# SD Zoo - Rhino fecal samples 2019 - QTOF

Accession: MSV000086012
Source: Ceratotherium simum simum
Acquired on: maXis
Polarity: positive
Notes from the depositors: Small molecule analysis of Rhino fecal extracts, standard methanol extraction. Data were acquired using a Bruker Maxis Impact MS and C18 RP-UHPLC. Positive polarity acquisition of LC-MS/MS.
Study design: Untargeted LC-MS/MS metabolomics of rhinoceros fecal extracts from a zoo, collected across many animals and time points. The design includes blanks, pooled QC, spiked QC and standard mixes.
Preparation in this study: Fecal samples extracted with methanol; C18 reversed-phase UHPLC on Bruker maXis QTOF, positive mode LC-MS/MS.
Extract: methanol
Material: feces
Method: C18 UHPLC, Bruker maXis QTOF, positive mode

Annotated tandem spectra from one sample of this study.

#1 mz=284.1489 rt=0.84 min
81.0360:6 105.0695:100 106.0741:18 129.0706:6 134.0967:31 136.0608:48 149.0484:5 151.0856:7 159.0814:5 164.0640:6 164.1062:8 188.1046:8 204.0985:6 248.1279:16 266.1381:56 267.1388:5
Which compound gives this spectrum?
Peaks explained: 266.1381 C14H20NO4+, 105.0695 C8H9+. Composition C14H22NO5+; not identified further.

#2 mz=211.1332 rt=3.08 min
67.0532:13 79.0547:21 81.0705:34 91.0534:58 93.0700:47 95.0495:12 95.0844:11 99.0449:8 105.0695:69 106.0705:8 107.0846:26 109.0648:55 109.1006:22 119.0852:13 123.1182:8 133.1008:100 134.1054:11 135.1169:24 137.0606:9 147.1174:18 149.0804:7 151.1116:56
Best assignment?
Main product ions: 133.1008 C10H13+, 105.0695 C8H9+. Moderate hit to Jasmonic acid, CCC=CCC1C(=O)CCC1CC(=O)O; C12H18O3 as [M+H]+. The formula is firmer than the structure. (Fatty Acyls)

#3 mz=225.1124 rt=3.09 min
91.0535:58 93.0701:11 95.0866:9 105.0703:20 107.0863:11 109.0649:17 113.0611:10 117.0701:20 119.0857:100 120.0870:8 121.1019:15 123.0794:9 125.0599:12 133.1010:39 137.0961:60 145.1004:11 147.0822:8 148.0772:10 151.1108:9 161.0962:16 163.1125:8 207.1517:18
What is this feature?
Composition C12H17O4+; not identified further.

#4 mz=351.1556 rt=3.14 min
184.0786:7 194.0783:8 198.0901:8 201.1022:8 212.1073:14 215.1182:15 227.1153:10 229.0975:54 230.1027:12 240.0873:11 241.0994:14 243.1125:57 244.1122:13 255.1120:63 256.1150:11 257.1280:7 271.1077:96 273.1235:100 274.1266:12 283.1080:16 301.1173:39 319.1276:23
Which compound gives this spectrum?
Likely formula C17H22N2O6 ([M+H]+, ion C17H23N2O6+).

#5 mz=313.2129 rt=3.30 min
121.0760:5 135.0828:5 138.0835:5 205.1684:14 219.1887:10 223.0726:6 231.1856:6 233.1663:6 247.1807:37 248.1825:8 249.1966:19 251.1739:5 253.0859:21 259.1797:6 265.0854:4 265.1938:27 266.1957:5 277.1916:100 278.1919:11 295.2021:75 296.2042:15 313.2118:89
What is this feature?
Peaks explained: 295.2021 C16H27N2O3+, 277.1916 C16H25N2O2+, 247.1807 C15H23N2O+. Likely formula C16H28N2O4 ([M+H]+, ion C16H29N2O4+).
Possible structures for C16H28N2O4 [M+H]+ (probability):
  CCCCCCCCc1cn2c(n1)C(O)C(O)C(O)C2CO: 0.17
  3-[3,5,6-tris(3-hydroxypropyl)pyrazin-2-yl]propan-1-ol, OCCCc1nc(CCCO)c(CCCO)nc1CCCO: 0.08
  3-[3,5,6-tris(3-hydroxypropyl)pyridazin-4-yl]propan-1-ol, OCCCc1nnc(CCCO)c(CCCO)c1CCCO: 0.04
  not listed: 0.71

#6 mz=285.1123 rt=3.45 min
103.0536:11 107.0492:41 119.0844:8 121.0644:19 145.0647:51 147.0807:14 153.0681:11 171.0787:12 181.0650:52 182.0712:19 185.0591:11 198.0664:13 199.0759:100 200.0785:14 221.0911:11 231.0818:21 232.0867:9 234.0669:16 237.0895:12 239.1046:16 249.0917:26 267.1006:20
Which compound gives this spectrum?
Main product ions: 199.0759 C13H11O2+, 181.0650 C13H9O+, 145.0647 C10H9O+. Likely formula C17H16O4 ([M+H]+, ion C17H17O4+).

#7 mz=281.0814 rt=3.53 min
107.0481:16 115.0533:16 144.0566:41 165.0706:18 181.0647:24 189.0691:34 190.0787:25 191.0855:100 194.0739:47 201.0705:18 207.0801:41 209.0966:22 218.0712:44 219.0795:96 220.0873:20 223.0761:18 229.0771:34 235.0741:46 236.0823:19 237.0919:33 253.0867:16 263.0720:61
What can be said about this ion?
Main product ions: 237.0919 C16H13O2+, 235.0741 C16H11O2+, 219.0795 C16H11O+, 207.0801 C15H11O+, 191.0855 C15H11+, 189.0691 C15H9+. Likely formula C17H12O4 ([M+H]+, ion C17H13O4+). Class: Naphthalenes.

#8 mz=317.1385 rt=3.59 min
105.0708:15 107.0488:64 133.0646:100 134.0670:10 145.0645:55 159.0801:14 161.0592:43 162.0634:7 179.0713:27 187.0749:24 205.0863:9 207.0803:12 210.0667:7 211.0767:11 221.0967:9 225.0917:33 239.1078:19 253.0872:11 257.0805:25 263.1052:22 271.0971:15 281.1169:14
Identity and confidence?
Likely formula C18H20O5 ([M+H]+, ion C18H21O5+).

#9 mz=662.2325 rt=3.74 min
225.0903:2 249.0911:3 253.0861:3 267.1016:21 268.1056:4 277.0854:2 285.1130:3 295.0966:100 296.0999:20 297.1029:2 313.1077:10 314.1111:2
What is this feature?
Unassigned.

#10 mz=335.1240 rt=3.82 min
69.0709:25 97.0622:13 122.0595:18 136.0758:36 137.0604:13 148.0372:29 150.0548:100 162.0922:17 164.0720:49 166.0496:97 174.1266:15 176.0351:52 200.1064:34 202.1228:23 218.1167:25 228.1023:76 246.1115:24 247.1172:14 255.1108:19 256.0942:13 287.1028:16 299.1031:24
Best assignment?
Composition C16H19N2O6+; not identified further.

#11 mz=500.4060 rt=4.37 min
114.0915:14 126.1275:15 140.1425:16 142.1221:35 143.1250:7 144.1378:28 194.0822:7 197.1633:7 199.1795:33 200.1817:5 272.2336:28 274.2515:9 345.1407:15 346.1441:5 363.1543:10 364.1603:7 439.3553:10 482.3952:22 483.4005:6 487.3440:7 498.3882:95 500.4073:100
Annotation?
Fragment formulas: 482.3952 C27H52N3O4+, 272.2336 C14H30N3O2+, 199.1795 C11H23N2O+, 144.1378 C8H18NO+, 142.1221 C8H16NO+, 140.1425 C9H18N+. Best formula C27H53N3O5 as [M+H]+; not identified further.

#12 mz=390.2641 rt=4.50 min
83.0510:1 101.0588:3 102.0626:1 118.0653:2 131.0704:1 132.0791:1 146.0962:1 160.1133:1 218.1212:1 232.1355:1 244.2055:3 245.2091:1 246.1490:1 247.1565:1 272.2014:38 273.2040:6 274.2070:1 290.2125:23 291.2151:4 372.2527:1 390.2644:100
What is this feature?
Peaks explained: 290.2125 C18H28NO2+, 272.2014 C18H26NO+, 101.0588 C5H9O2+. Likely formula C23H35NO4 ([M+H]+, ion C23H36NO4+).

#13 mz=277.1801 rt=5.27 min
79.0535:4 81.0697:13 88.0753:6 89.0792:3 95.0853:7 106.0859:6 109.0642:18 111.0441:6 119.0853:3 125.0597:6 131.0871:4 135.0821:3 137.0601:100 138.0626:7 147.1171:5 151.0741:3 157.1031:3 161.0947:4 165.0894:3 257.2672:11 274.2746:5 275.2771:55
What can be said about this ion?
Composition C17H25O3+; not identified further.

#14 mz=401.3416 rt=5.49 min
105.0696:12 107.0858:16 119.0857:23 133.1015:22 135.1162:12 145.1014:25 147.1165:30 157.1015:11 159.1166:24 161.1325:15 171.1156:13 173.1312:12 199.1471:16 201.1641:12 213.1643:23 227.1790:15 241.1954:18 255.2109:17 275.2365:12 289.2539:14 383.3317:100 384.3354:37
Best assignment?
Fragment formulas: 383.3317 C27H43O+, 159.1166 C12H15+, 147.1165 C11H15+, 145.1014 C11H13+. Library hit: 5beta-Cholestane-3alpha,7alpha,12alpha,26-tetrol; C27H48O4; [M+H-2H2O]+; CC(CO)CCCC(C)C1CCC2C3C(O)CC4CC(O)CCC4(C)C3CC(O)C12C. Compound class: Lipids and lipid-like molecules / Steroids and steroid derivatives.

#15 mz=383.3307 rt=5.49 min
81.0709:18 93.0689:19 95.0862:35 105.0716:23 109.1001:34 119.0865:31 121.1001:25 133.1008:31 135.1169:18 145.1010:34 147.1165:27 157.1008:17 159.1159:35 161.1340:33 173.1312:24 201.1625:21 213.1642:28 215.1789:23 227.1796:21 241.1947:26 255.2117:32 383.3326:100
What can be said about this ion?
Composition C27H43O+; not identified further. Class: Steroids and steroid derivatives.
Possible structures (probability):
  7-dehydrodesmosterol, CC(C)=CCCC(C)C1CCC2C3=CC=C4CC(O)CCC4(C)C3CCC21C as [M+H]+: 0.25
  cholest-5-ene-3beta,7alpha,26-triol, CC(CO)CCCC(C)C1CCC2C3C(O)C=C4CC(O)CCC4(C)C3CCC12C as [M+H-2H2O]+: 0.08
  24,26-dihydroxycholesterol, CC(CO)C(O)CCC(C)C1CCC2C3CC=C4CC(O)CCC4(C)C3CCC12C as [M+H-2H2O]+: 0.03
  not listed: 0.64

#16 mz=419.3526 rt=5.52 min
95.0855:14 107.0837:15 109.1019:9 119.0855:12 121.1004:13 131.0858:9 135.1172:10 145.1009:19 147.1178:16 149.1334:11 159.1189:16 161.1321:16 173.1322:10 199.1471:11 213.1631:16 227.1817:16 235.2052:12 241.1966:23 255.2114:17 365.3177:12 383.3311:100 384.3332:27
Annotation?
Composition C27H47O3+; not identified further. Class: Steroids and steroid derivatives.

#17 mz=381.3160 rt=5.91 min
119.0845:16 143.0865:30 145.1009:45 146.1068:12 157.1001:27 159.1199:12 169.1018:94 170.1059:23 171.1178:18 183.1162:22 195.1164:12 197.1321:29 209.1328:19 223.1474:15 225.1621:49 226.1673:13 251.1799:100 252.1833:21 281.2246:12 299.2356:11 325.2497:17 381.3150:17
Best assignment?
Composition C27H41O+; not identified further.

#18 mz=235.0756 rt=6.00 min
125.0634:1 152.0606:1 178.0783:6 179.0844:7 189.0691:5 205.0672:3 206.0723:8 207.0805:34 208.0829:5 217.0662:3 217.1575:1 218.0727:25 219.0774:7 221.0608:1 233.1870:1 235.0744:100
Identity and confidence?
Composition C16H11O2+; not identified further.

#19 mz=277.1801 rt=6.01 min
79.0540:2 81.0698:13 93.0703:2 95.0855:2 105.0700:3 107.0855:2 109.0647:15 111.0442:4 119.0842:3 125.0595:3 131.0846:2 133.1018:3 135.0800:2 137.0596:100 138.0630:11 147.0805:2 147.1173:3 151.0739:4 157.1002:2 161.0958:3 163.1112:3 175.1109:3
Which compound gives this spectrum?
Fragments: 137.0596 C8H9O2+, 111.0442 C6H7O2+, 109.0647 C7H9O+, 81.0698 C6H9+. Composition C17H25O3+; not identified further.

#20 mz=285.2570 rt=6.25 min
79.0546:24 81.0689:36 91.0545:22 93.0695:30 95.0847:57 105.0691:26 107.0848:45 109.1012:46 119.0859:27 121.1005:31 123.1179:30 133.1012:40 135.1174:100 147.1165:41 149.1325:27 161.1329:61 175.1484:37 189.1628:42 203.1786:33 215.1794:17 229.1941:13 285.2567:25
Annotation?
Assigned ions: 161.1329 C12H17+, 135.1174 C10H15+. Composition C21H33+; not identified further. Class: Steroids and steroid derivatives.
Possible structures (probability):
  pregnanediol, CC(O)C1CCC2C3CCC4CC(O)CCC4(C)C3CCC12C as [M+H-2H2O]+: 0.45
  5alpha-pregnene-3beta-ol, C=CC1CCC2C3CCC4CC(O)CCC4(C)C3CCC12C as [M+H-H2O]+: 0.04
  not listed: 0.51

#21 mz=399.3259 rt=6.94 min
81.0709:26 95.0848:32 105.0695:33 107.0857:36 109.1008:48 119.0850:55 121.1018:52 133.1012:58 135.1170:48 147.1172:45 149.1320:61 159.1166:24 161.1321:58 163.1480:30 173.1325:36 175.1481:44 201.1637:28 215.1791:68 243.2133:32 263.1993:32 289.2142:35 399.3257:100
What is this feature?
Level 3: related to the [M+H-2H2O]+ ion of 5beta-Cholestane-3alpha,7alpha,26-triol, CC(CO)CCCC(C)C1CCC2C3C(O)CC4CC(O)CCC4(C)C3CCC12C, with +O -H2 (+13.9793 Da). Ion formula C27H43O2+. Reads as CH2 oxidized to a carbonyl.

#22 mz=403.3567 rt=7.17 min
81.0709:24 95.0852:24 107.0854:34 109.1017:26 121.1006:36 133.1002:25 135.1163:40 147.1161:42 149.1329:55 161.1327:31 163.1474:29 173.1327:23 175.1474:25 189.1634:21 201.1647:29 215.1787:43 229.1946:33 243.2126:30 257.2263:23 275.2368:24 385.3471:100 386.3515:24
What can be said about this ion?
Peaks explained: 385.3471 C27H45O+, 215.1787 C16H23+, 149.1329 C11H17+, 147.1161 C11H15+, 135.1163 C10H15+, 121.1006 C9H13+. Composition C27H47O2+; not identified further. Class: Steroids and steroid derivatives.
Possible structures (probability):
  CC(CO)CCCC(C)C1CCC2C3CCC4CC(O)CCC4(C)C3CC(O)C12C as [M+H-H2O]+ (in silico): 0.06
  26-hydroxycholesterol, CC(CO)CCCC(C)C1CCC2C3CC=C4CC(O)CCC4(C)C3CCC12C as [M+H]+: 0.04
  CC(CO)CCCC(C)C1CCC2C3CC(O)C4CC(O)CCC4(C)C3CCC12C as [M+H-H2O]+: 0.04
  not listed: 0.86

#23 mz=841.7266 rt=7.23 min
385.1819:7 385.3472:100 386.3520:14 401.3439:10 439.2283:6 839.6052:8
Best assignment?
Composition C54H97O6+; not identified further.
